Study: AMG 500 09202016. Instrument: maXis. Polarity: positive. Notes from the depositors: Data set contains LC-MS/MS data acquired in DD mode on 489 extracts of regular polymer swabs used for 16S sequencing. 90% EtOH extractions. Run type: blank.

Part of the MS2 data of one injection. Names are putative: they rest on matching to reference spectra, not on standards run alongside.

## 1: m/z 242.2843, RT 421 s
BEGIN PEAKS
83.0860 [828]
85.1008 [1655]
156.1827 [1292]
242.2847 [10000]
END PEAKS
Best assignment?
The ion is C16H36N+. (p = 1.00).
Peaks: 83.0860 = C6H11+; 85.1008 = C6H13+; 242.2847 = precursor

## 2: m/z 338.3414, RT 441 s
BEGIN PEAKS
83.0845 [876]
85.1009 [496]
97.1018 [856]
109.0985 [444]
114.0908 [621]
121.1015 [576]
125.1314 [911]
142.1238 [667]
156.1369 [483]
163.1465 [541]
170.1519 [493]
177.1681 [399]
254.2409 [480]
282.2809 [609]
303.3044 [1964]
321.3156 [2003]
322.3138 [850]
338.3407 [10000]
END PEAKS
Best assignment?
Likely formula C22H43NO ([M+H]+, ion C22H44NO+). (p = 0.96).
Peaks: 83.0845 = C6H11+; 85.1009 = C6H13+; 97.1018 = C7H13+; 114.0908 = C6H12NO+; 121.1015 = C9H13+; 125.1314 = C9H17+; 303.3044 = C22H39+ (H2O + NH3 lost); 321.3156 = C22H41O+ (NH3 lost); 338.3407 = precursor

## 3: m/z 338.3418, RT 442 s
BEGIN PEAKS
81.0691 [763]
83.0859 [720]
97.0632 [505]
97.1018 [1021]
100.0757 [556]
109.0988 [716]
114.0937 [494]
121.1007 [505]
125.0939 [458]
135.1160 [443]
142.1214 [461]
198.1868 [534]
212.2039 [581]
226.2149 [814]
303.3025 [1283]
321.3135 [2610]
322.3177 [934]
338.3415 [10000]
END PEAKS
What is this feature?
Likely formula C22H43NO ([M+H]+, ion C22H44NO+). (p = 0.95).
Peaks: 81.0691 = C6H9+; 83.0859 = C6H11+; 97.1018 = C7H13+; 100.0757 = C5H10NO+; 121.1007 = C9H13+; 135.1160 = C10H15+; 142.1214 = C8H16NO+; 226.2149 = C14H28NO+; 303.3025 = C22H39+ (H2O + NH3 lost); 321.3135 = C22H41O+ (NH3 lost); 338.3415 = precursor

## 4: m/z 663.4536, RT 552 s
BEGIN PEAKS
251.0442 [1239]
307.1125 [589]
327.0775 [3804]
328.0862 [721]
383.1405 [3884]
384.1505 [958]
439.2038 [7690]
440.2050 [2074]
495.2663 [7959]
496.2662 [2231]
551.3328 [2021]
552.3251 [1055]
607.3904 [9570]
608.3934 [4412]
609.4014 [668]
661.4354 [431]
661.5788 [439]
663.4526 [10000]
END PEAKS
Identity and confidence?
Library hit: Tris(2,4-di-tert-butylphenyl)phosphate; C42H63O4P; [M+H]+; CC(C)(C)c1ccc(OP(=O)(Oc2ccc(C(C)(C)C)cc2C(C)(C)C)Oc2ccc(C(C)(C)C)cc2C(C)(C)C)c(C(C)(C)C)c1. Stereochemistry is not determined.
Peaks: 327.0775 = C18H16O4P+; 383.1405 = C22H24O4P+; 439.2038 = C26H32O4P+; 495.2663 = C30H40O4P+; 607.3904 = C38H56O4P+ (C4H8 lost); 663.4526 = precursor
